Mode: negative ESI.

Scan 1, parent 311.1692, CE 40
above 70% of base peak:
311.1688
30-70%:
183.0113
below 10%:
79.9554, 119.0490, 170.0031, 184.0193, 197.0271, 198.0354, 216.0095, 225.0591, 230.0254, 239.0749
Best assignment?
Likely formula C17H28O3S ([M-H]-, ion C17H27O3S-). Likely class: Benzene and substituted derivatives. Confidence 0.99. Retention 18.6 min.
Peaks: 311.1688 = C17H27O3S- (precursor) | 197.0271 = C9H9O3S- | 183.0113 = C8H7O3S-
Structure candidates for C17H28O3S [M-H]-, most likely first: 4-undecan-3-ylbenzenesulfonic acid, CCCCCCCCC(CC)c1ccc(S(=O)(=O)O)cc1: 0.13 | 4-undecan-6-ylbenzenesulfonic acid, CCCCCC(CCCCC)c1ccc(S(=O)(=O)O)cc1: 0.11 | C11-LAS, CCCCCCC(CCCC)c1ccc(S(=O)(=O)O)cc1: 0.07 | 4-undecan-2-ylbenzenesulfonic acid, CCCCCCCCCC(C)c1ccc(S(=O)(=O)O)cc1: 0.07 | not listed: 0.62

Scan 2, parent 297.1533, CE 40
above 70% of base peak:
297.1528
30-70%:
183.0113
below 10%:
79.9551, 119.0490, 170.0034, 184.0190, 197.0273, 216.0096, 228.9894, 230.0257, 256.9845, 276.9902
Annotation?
Likely formula C16H26O3S ([M-H]-, ion C16H25O3S-). Likely class: Benzene and substituted derivatives. Confidence 0.99. Retention 17.2 min.
Peaks: 297.1528 = C16H25O3S- (precursor) | 197.0273 = C9H9O3S- | 183.0113 = C8H7O3S-
Structure candidates for C16H26O3S [M-H]-, most likely first: 4-decan-3-ylbenzenesulfonic acid, CCCCCCCC(CC)c1ccc(S(=O)(=O)O)cc1: 0.19 | 4-decan-2-ylbenzenesulfonic acid, CCCCCCCCC(C)c1ccc(S(=O)(=O)O)cc1: 0.07 | 4-decylbenzenesulfonic acid, CCCCCCCCCCc1ccc(S(=O)(=O)O)cc1: 0.05 | 4-decan-5-ylbenzenesulfonic acid, CCCCCC(CCCC)c1ccc(S(=O)(=O)O)cc1: 0.04 | C10-LAS, CCCCCCC(CCC)c1ccc(S(=O)(=O)O)cc1: 0.04 | not listed: 0.61

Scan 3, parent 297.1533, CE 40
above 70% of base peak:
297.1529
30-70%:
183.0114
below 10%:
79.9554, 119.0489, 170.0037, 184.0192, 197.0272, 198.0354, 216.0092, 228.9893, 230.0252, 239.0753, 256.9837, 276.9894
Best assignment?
Likely formula C16H26O3S ([M-H]-, ion C16H25O3S-). Likely class: Benzene and substituted derivatives. Confidence 0.99. Retention 17.9 min.
Peaks: 297.1529 = C16H25O3S- (precursor) | 197.0272 = C9H9O3S- | 183.0114 = C8H7O3S-
Structure candidates for C16H26O3S [M-H]-, most likely first: 4-decan-3-ylbenzenesulfonic acid, CCCCCCCC(CC)c1ccc(S(=O)(=O)O)cc1: 0.19 | 4-decan-2-ylbenzenesulfonic acid, CCCCCCCCC(C)c1ccc(S(=O)(=O)O)cc1: 0.07 | 4-decylbenzenesulfonic acid, CCCCCCCCCCc1ccc(S(=O)(=O)O)cc1: 0.05 | 4-decan-5-ylbenzenesulfonic acid, CCCCCC(CCCC)c1ccc(S(=O)(=O)O)cc1: 0.04 | C10-LAS, CCCCCCC(CCC)c1ccc(S(=O)(=O)O)cc1: 0.04 | not listed: 0.61

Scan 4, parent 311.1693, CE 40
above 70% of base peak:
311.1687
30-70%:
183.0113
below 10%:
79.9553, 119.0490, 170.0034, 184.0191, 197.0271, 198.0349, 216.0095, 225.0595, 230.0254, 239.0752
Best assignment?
Likely formula C17H28O3S ([M-H]-, ion C17H27O3S-). Likely class: Benzene and substituted derivatives. Confidence 0.99. Retention 15.8 min.
Peaks: 311.1687 = C17H27O3S- (precursor) | 197.0271 = C9H9O3S- | 183.0113 = C8H7O3S-
Structure candidates for C17H28O3S [M-H]-, most likely first: 4-undecan-3-ylbenzenesulfonic acid, CCCCCCCCC(CC)c1ccc(S(=O)(=O)O)cc1: 0.13 | 4-undecan-6-ylbenzenesulfonic acid, CCCCCC(CCCCC)c1ccc(S(=O)(=O)O)cc1: 0.11 | C11-LAS, CCCCCCC(CCCC)c1ccc(S(=O)(=O)O)cc1: 0.07 | 4-undecan-2-ylbenzenesulfonic acid, CCCCCCCCCC(C)c1ccc(S(=O)(=O)O)cc1: 0.07 | not listed: 0.62

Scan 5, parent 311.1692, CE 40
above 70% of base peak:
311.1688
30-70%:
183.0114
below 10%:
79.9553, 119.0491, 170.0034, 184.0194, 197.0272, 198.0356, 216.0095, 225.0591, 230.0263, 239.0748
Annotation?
Likely formula C17H28O3S ([M-H]-, ion C17H27O3S-). Likely class: Benzene and substituted derivatives. Confidence 0.99. Retention 18.1 min.
Peaks: 311.1688 = C17H27O3S- (precursor) | 197.0272 = C9H9O3S- | 183.0114 = C8H7O3S-
Structure candidates for C17H28O3S [M-H]-, most likely first: 4-undecan-3-ylbenzenesulfonic acid, CCCCCCCCC(CC)c1ccc(S(=O)(=O)O)cc1: 0.13 | 4-undecan-6-ylbenzenesulfonic acid, CCCCCC(CCCCC)c1ccc(S(=O)(=O)O)cc1: 0.11 | C11-LAS, CCCCCCC(CCCC)c1ccc(S(=O)(=O)O)cc1: 0.07 | 4-undecan-2-ylbenzenesulfonic acid, CCCCCCCCCC(C)c1ccc(S(=O)(=O)O)cc1: 0.07 | not listed: 0.62

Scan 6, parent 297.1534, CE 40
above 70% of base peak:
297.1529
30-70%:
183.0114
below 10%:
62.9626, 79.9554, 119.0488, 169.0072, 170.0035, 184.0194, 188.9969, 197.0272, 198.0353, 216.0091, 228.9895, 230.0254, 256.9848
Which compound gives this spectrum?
Likely formula C16H26O3S ([M-H]-, ion C16H25O3S-). Likely class: Benzene and substituted derivatives. Confidence 0.99. Retention 19.0 min.
Peaks: 297.1529 = C16H25O3S- (precursor) | 197.0272 = C9H9O3S- | 183.0114 = C8H7O3S-
Structure candidates for C16H26O3S [M-H]-, most likely first: 4-decan-3-ylbenzenesulfonic acid, CCCCCCCC(CC)c1ccc(S(=O)(=O)O)cc1: 0.19 | 4-decan-2-ylbenzenesulfonic acid, CCCCCCCCC(C)c1ccc(S(=O)(=O)O)cc1: 0.07 | 4-decylbenzenesulfonic acid, CCCCCCCCCCc1ccc(S(=O)(=O)O)cc1: 0.05 | 4-decan-5-ylbenzenesulfonic acid, CCCCCC(CCCC)c1ccc(S(=O)(=O)O)cc1: 0.04 | C10-LAS, CCCCCCC(CCC)c1ccc(S(=O)(=O)O)cc1: 0.04 | not listed: 0.61

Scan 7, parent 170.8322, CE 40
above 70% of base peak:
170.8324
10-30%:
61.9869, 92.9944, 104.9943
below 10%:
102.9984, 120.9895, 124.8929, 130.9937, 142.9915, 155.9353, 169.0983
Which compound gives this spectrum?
Unknown. Retention 16.3 min.

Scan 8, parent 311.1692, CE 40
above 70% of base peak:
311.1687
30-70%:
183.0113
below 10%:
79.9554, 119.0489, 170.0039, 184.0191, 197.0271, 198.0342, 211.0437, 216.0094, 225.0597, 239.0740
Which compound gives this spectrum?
Likely formula C17H28O3S ([M-H]-, ion C17H27O3S-). Likely class: Benzene and substituted derivatives. Confidence 0.99. Retention 18.9 min.
Peaks: 311.1687 = C17H27O3S- (precursor) | 197.0271 = C9H9O3S- | 183.0113 = C8H7O3S-
Structure candidates for C17H28O3S [M-H]-, most likely first: 4-undecan-3-ylbenzenesulfonic acid, CCCCCCCCC(CC)c1ccc(S(=O)(=O)O)cc1: 0.13 | 4-undecan-6-ylbenzenesulfonic acid, CCCCCC(CCCCC)c1ccc(S(=O)(=O)O)cc1: 0.11 | C11-LAS, CCCCCCC(CCCC)c1ccc(S(=O)(=O)O)cc1: 0.07 | 4-undecan-2-ylbenzenesulfonic acid, CCCCCCCCCC(C)c1ccc(S(=O)(=O)O)cc1: 0.07 | not listed: 0.62

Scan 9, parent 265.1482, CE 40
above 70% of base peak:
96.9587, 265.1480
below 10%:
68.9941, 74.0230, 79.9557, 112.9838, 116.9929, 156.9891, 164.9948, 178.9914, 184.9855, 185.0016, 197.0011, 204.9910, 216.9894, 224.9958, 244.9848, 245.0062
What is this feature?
Unassigned. Retention 17.1 min.

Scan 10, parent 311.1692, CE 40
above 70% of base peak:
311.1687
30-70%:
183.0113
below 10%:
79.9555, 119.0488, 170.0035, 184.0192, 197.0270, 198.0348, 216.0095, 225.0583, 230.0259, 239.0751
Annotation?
Likely formula C17H28O3S ([M-H]-, ion C17H27O3S-). Likely class: Benzene and substituted derivatives. Confidence 0.99. Retention 17.4 min.
Peaks: 311.1687 = C17H27O3S- (precursor) | 197.0270 = C9H9O3S- | 183.0113 = C8H7O3S-
Structure candidates for C17H28O3S [M-H]-, most likely first: 4-undecan-3-ylbenzenesulfonic acid, CCCCCCCCC(CC)c1ccc(S(=O)(=O)O)cc1: 0.13 | 4-undecan-6-ylbenzenesulfonic acid, CCCCCC(CCCCC)c1ccc(S(=O)(=O)O)cc1: 0.11 | C11-LAS, CCCCCCC(CCCC)c1ccc(S(=O)(=O)O)cc1: 0.07 | 4-undecan-2-ylbenzenesulfonic acid, CCCCCCCCCC(C)c1ccc(S(=O)(=O)O)cc1: 0.07 | not listed: 0.62

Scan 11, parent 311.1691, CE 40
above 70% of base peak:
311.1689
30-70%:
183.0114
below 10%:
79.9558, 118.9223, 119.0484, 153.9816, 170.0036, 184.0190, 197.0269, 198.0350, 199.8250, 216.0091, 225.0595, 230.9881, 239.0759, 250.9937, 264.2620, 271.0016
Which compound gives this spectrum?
Likely formula C17H28O3S ([M-H]-, ion C17H27O3S-). Likely class: Benzene and substituted derivatives. Confidence 0.98. Retention 19.7 min.
Peaks: 311.1689 = C17H27O3S- (precursor) | 197.0269 = C9H9O3S- | 183.0114 = C8H7O3S-
Structure candidates for C17H28O3S [M-H]-, most likely first: 4-undecan-3-ylbenzenesulfonic acid, CCCCCCCCC(CC)c1ccc(S(=O)(=O)O)cc1: 0.13 | 4-undecan-6-ylbenzenesulfonic acid, CCCCCC(CCCCC)c1ccc(S(=O)(=O)O)cc1: 0.11 | C11-LAS, CCCCCCC(CCCC)c1ccc(S(=O)(=O)O)cc1: 0.07 | 4-undecan-2-ylbenzenesulfonic acid, CCCCCCCCCC(C)c1ccc(S(=O)(=O)O)cc1: 0.07 | not listed: 0.62

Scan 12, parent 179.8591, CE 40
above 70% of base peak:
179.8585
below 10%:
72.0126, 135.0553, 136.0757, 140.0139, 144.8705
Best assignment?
Not annotated. Retention 18.6 min.

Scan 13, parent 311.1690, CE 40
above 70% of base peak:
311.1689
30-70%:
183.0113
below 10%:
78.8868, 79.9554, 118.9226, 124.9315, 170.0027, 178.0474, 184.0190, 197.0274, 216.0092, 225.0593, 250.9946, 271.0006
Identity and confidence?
Likely formula C17H28O3S ([M-H]-, ion C17H27O3S-). Likely class: Benzene and substituted derivatives. Confidence 0.98. Retention 19.4 min.
Peaks: 311.1689 = C17H27O3S- (precursor) | 197.0274 = C9H9O3S- | 183.0113 = C8H7O3S-
Structure candidates for C17H28O3S [M-H]-, most likely first: 4-undecan-3-ylbenzenesulfonic acid, CCCCCCCCC(CC)c1ccc(S(=O)(=O)O)cc1: 0.13 | 4-undecan-6-ylbenzenesulfonic acid, CCCCCC(CCCCC)c1ccc(S(=O)(=O)O)cc1: 0.11 | C11-LAS, CCCCCCC(CCCC)c1ccc(S(=O)(=O)O)cc1: 0.07 | 4-undecan-2-ylbenzenesulfonic acid, CCCCCCCCCC(C)c1ccc(S(=O)(=O)O)cc1: 0.07 | not listed: 0.62

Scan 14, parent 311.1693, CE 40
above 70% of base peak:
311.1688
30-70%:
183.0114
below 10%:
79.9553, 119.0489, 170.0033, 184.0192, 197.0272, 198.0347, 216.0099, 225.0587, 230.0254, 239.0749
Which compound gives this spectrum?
Likely formula C17H28O3S ([M-H]-, ion C17H27O3S-). Likely class: Benzene and substituted derivatives. Confidence 0.99. Retention 16.3 min.
Peaks: 311.1688 = C17H27O3S- (precursor) | 197.0272 = C9H9O3S- | 183.0114 = C8H7O3S-
Structure candidates for C17H28O3S [M-H]-, most likely first: 4-undecan-3-ylbenzenesulfonic acid, CCCCCCCCC(CC)c1ccc(S(=O)(=O)O)cc1: 0.13 | 4-undecan-6-ylbenzenesulfonic acid, CCCCCC(CCCCC)c1ccc(S(=O)(=O)O)cc1: 0.11 | C11-LAS, CCCCCCC(CCCC)c1ccc(S(=O)(=O)O)cc1: 0.07 | 4-undecan-2-ylbenzenesulfonic acid, CCCCCCCCCC(C)c1ccc(S(=O)(=O)O)cc1: 0.07 | not listed: 0.62

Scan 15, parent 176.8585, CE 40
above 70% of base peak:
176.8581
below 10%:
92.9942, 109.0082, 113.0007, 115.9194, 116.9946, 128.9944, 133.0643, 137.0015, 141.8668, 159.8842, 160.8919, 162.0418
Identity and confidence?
Not annotated. Retention 15.9 min.

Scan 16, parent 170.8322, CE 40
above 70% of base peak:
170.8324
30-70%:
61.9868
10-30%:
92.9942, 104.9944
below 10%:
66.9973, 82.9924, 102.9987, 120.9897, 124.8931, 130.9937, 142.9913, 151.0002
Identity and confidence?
Unknown. Retention 16.0 min.

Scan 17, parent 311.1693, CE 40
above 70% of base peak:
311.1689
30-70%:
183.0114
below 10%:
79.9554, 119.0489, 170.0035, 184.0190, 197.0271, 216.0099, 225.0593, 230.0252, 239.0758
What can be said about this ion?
Likely formula C17H28O3S ([M-H]-, ion C17H27O3S-). Likely class: Benzene and substituted derivatives. Confidence 0.99. Retention 16.6 min.
Peaks: 311.1689 = C17H27O3S- (precursor) | 197.0271 = C9H9O3S- | 183.0114 = C8H7O3S-
Structure candidates for C17H28O3S [M-H]-, most likely first: 4-undecan-3-ylbenzenesulfonic acid, CCCCCCCCC(CC)c1ccc(S(=O)(=O)O)cc1: 0.13 | 4-undecan-6-ylbenzenesulfonic acid, CCCCCC(CCCCC)c1ccc(S(=O)(=O)O)cc1: 0.11 | C11-LAS, CCCCCCC(CCCC)c1ccc(S(=O)(=O)O)cc1: 0.07 | 4-undecan-2-ylbenzenesulfonic acid, CCCCCCCCCC(C)c1ccc(S(=O)(=O)O)cc1: 0.07 | not listed: 0.62

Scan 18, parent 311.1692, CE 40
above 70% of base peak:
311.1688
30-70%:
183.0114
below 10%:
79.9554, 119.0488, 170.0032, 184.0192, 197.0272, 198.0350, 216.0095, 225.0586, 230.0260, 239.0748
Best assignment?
Likely formula C17H28O3S ([M-H]-, ion C17H27O3S-). Confidence 0.99. Retention 17.9 min.
Peaks: 311.1688 = C17H27O3S- (precursor) | 197.0272 = C9H9O3S- | 183.0114 = C8H7O3S-
Structure candidates for C17H28O3S [M-H]-, most likely first: 4-undecan-3-ylbenzenesulfonic acid, CCCCCCCCC(CC)c1ccc(S(=O)(=O)O)cc1: 0.13 | 4-undecan-6-ylbenzenesulfonic acid, CCCCCC(CCCCC)c1ccc(S(=O)(=O)O)cc1: 0.11 | C11-LAS, CCCCCCC(CCCC)c1ccc(S(=O)(=O)O)cc1: 0.07 | 4-undecan-2-ylbenzenesulfonic acid, CCCCCCCCCC(C)c1ccc(S(=O)(=O)O)cc1: 0.07 | not listed: 0.62

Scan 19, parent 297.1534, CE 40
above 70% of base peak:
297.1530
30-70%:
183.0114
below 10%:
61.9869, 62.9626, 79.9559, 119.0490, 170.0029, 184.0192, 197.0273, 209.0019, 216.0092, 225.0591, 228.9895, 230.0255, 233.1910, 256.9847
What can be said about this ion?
Likely formula C16H26O3S ([M-H]-, ion C16H25O3S-). Confidence 0.99. Retention 16.6 min.
Peaks: 297.1530 = C16H25O3S- (precursor) | 197.0273 = C9H9O3S- | 183.0114 = C8H7O3S-
Structure candidates for C16H26O3S [M-H]-, most likely first: 4-decan-3-ylbenzenesulfonic acid, CCCCCCCC(CC)c1ccc(S(=O)(=O)O)cc1: 0.19 | 4-decan-2-ylbenzenesulfonic acid, CCCCCCCCC(C)c1ccc(S(=O)(=O)O)cc1: 0.07 | 4-decylbenzenesulfonic acid, CCCCCCCCCCc1ccc(S(=O)(=O)O)cc1: 0.05 | 4-decan-5-ylbenzenesulfonic acid, CCCCCC(CCCC)c1ccc(S(=O)(=O)O)cc1: 0.04 | C10-LAS, CCCCCCC(CCC)c1ccc(S(=O)(=O)O)cc1: 0.04 | not listed: 0.61

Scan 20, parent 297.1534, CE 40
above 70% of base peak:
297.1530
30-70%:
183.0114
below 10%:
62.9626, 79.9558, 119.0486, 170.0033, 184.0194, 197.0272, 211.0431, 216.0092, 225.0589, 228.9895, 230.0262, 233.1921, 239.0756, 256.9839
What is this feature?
Likely formula C16H26O3S ([M-H]-, ion C16H25O3S-). Likely class: Benzene and substituted derivatives. Confidence 0.98. Retention 15.9 min.
Peaks: 297.1530 = C16H25O3S- (precursor) | 197.0272 = C9H9O3S- | 183.0114 = C8H7O3S-
Structure candidates for C16H26O3S [M-H]-, most likely first: 4-decan-3-ylbenzenesulfonic acid, CCCCCCCC(CC)c1ccc(S(=O)(=O)O)cc1: 0.19 | 4-decan-2-ylbenzenesulfonic acid, CCCCCCCCC(C)c1ccc(S(=O)(=O)O)cc1: 0.07 | 4-decylbenzenesulfonic acid, CCCCCCCCCCc1ccc(S(=O)(=O)O)cc1: 0.05 | 4-decan-5-ylbenzenesulfonic acid, CCCCCC(CCCC)c1ccc(S(=O)(=O)O)cc1: 0.04 | C10-LAS, CCCCCCC(CCC)c1ccc(S(=O)(=O)O)cc1: 0.04 | not listed: 0.61

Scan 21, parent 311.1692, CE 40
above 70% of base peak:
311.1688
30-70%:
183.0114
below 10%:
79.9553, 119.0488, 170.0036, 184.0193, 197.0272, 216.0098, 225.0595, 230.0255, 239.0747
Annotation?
Likely formula C17H28O3S ([M-H]-, ion C17H27O3S-). Confidence 0.99. Retention 16.8 min.
Peaks: 311.1688 = C17H27O3S- (precursor) | 197.0272 = C9H9O3S- | 183.0114 = C8H7O3S-
Structure candidates for C17H28O3S [M-H]-, most likely first: 4-undecan-3-ylbenzenesulfonic acid, CCCCCCCCC(CC)c1ccc(S(=O)(=O)O)cc1: 0.13 | 4-undecan-6-ylbenzenesulfonic acid, CCCCCC(CCCCC)c1ccc(S(=O)(=O)O)cc1: 0.11 | C11-LAS, CCCCCCC(CCCC)c1ccc(S(=O)(=O)O)cc1: 0.07 | 4-undecan-2-ylbenzenesulfonic acid, CCCCCCCCCC(C)c1ccc(S(=O)(=O)O)cc1: 0.07 | not listed: 0.62

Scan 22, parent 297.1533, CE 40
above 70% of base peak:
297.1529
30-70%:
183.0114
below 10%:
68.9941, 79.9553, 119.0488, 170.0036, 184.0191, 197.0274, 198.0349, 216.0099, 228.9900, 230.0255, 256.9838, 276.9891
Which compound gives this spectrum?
Likely formula C16H26O3S ([M-H]-, ion C16H25O3S-). Likely class: Benzene and substituted derivatives. Confidence 0.99. Retention 17.4 min.
Peaks: 297.1529 = C16H25O3S- (precursor) | 197.0274 = C9H9O3S- | 183.0114 = C8H7O3S-
Structure candidates for C16H26O3S [M-H]-, most likely first: 4-decan-3-ylbenzenesulfonic acid, CCCCCCCC(CC)c1ccc(S(=O)(=O)O)cc1: 0.19 | 4-decan-2-ylbenzenesulfonic acid, CCCCCCCCC(C)c1ccc(S(=O)(=O)O)cc1: 0.07 | 4-decylbenzenesulfonic acid, CCCCCCCCCCc1ccc(S(=O)(=O)O)cc1: 0.05 | 4-decan-5-ylbenzenesulfonic acid, CCCCCC(CCCC)c1ccc(S(=O)(=O)O)cc1: 0.04 | C10-LAS, CCCCCCC(CCC)c1ccc(S(=O)(=O)O)cc1: 0.04 | not listed: 0.61

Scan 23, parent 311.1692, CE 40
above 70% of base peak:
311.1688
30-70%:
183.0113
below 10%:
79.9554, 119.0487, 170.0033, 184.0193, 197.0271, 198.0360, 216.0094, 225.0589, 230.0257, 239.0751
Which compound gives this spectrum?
Likely formula C17H28O3S ([M-H]-, ion C17H27O3S-). Likely class: Benzene and substituted derivatives. Confidence 0.99. Retention 18.4 min.
Peaks: 311.1688 = C17H27O3S- (precursor) | 197.0271 = C9H9O3S- | 183.0113 = C8H7O3S-
Structure candidates for C17H28O3S [M-H]-, most likely first: 4-undecan-3-ylbenzenesulfonic acid, CCCCCCCCC(CC)c1ccc(S(=O)(=O)O)cc1: 0.13 | 4-undecan-6-ylbenzenesulfonic acid, CCCCCC(CCCCC)c1ccc(S(=O)(=O)O)cc1: 0.11 | C11-LAS, CCCCCCC(CCCC)c1ccc(S(=O)(=O)O)cc1: 0.07 | 4-undecan-2-ylbenzenesulfonic acid, CCCCCCCCCC(C)c1ccc(S(=O)(=O)O)cc1: 0.07 | not listed: 0.62

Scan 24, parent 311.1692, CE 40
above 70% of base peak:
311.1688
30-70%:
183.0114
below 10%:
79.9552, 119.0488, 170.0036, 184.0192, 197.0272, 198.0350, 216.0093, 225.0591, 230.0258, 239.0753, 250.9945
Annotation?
Likely formula C17H28O3S ([M-H]-, ion C17H27O3S-). Confidence 0.99. Retention 16.1 min.
Peaks: 311.1688 = C17H27O3S- (precursor) | 197.0272 = C9H9O3S- | 183.0114 = C8H7O3S-
Structure candidates for C17H28O3S [M-H]-, most likely first: 4-undecan-3-ylbenzenesulfonic acid, CCCCCCCCC(CC)c1ccc(S(=O)(=O)O)cc1: 0.13 | 4-undecan-6-ylbenzenesulfonic acid, CCCCCC(CCCCC)c1ccc(S(=O)(=O)O)cc1: 0.11 | C11-LAS, CCCCCCC(CCCC)c1ccc(S(=O)(=O)O)cc1: 0.07 | 4-undecan-2-ylbenzenesulfonic acid, CCCCCCCCCC(C)c1ccc(S(=O)(=O)O)cc1: 0.07 | not listed: 0.62

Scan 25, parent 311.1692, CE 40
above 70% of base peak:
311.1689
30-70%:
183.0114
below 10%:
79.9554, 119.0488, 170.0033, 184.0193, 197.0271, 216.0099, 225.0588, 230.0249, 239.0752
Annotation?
Likely formula C17H28O3S ([M-H]-, ion C17H27O3S-). Likely class: Benzene and substituted derivatives. Confidence 0.99. Retention 17.1 min.
Peaks: 311.1689 = C17H27O3S- (precursor) | 197.0271 = C9H9O3S- | 183.0114 = C8H7O3S-
Structure candidates for C17H28O3S [M-H]-, most likely first: 4-undecan-3-ylbenzenesulfonic acid, CCCCCCCCC(CC)c1ccc(S(=O)(=O)O)cc1: 0.13 | 4-undecan-6-ylbenzenesulfonic acid, CCCCCC(CCCCC)c1ccc(S(=O)(=O)O)cc1: 0.11 | C11-LAS, CCCCCCC(CCCC)c1ccc(S(=O)(=O)O)cc1: 0.07 | 4-undecan-2-ylbenzenesulfonic acid, CCCCCCCCCC(C)c1ccc(S(=O)(=O)O)cc1: 0.07 | not listed: 0.62

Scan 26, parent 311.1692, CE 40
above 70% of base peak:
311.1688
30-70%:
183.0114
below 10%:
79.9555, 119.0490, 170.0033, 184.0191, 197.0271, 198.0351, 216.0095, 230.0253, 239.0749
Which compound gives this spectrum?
Likely formula C17H28O3S ([M-H]-, ion C17H27O3S-). Confidence 0.99. Retention 17.6 min.
Peaks: 311.1688 = C17H27O3S- (precursor) | 197.0271 = C9H9O3S- | 183.0114 = C8H7O3S-
Structure candidates for C17H28O3S [M-H]-, most likely first: 4-undecan-3-ylbenzenesulfonic acid, CCCCCCCCC(CC)c1ccc(S(=O)(=O)O)cc1: 0.13 | 4-undecan-6-ylbenzenesulfonic acid, CCCCCC(CCCCC)c1ccc(S(=O)(=O)O)cc1: 0.11 | C11-LAS, CCCCCCC(CCCC)c1ccc(S(=O)(=O)O)cc1: 0.07 | 4-undecan-2-ylbenzenesulfonic acid, CCCCCCCCCC(C)c1ccc(S(=O)(=O)O)cc1: 0.07 | not listed: 0.62

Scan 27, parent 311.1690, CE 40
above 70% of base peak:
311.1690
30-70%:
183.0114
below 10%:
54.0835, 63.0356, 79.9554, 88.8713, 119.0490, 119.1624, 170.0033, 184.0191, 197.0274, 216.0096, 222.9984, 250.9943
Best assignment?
Likely formula C17H28O3S ([M-H]-, ion C17H27O3S-). Likely class: Benzene and substituted derivatives. Confidence 0.98. Retention 20.0 min.
Peaks: 311.1690 = C17H27O3S- (precursor) | 197.0274 = C9H9O3S- | 183.0114 = C8H7O3S-
Structure candidates for C17H28O3S [M-H]-, most likely first: 4-undecan-3-ylbenzenesulfonic acid, CCCCCCCCC(CC)c1ccc(S(=O)(=O)O)cc1: 0.13 | 4-undecan-6-ylbenzenesulfonic acid, CCCCCC(CCCCC)c1ccc(S(=O)(=O)O)cc1: 0.11 | C11-LAS, CCCCCCC(CCCC)c1ccc(S(=O)(=O)O)cc1: 0.07 | 4-undecan-2-ylbenzenesulfonic acid, CCCCCCCCCC(C)c1ccc(S(=O)(=O)O)cc1: 0.07 | not listed: 0.62

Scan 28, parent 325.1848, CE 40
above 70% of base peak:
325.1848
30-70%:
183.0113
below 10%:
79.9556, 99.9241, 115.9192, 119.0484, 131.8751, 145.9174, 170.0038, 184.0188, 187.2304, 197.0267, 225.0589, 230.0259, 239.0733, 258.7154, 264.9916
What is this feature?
Likely formula C18H30O3S ([M-H]-, ion C18H29O3S-). Likely class: Benzene and substituted derivatives. Confidence 1.00. Retention 19.8 min.
Peaks: 325.1848 = C18H29O3S- (precursor) | 197.0267 = C9H9O3S- | 183.0113 = C8H7O3S-
Structure candidates for C18H30O3S [M-H]-, most likely first: 4-dodecan-3-ylbenzenesulfonic acid, CCCCCCCCCC(CC)c1ccc(S(=O)(=O)O)cc1: 0.18 | 4-dodecan-6-ylbenzenesulfonic acid, CCCCCCC(CCCCC)c1ccc(S(=O)(=O)O)cc1: 0.07 | 3-dodecan-3-ylbenzenesulfonic acid, CCCCCCCCCC(CC)c1cccc(S(=O)(=O)O)c1: 0.05 | 4-dodecan-2-ylbenzenesulfonic acid, CCCCCCCCCCC(C)c1ccc(S(=O)(=O)O)cc1: 0.05 | not listed: 0.65

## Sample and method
Species: Mus musculus
MS platform: Thermo Q Exactive Plus Orbitrap
Material: heart
Time: 8 weeks post-surgery
Genotype: Fgf21 floxed control (wild type)
Treatment: transverse aortic constriction
Method: negative ion mode, reversed phase C18
Run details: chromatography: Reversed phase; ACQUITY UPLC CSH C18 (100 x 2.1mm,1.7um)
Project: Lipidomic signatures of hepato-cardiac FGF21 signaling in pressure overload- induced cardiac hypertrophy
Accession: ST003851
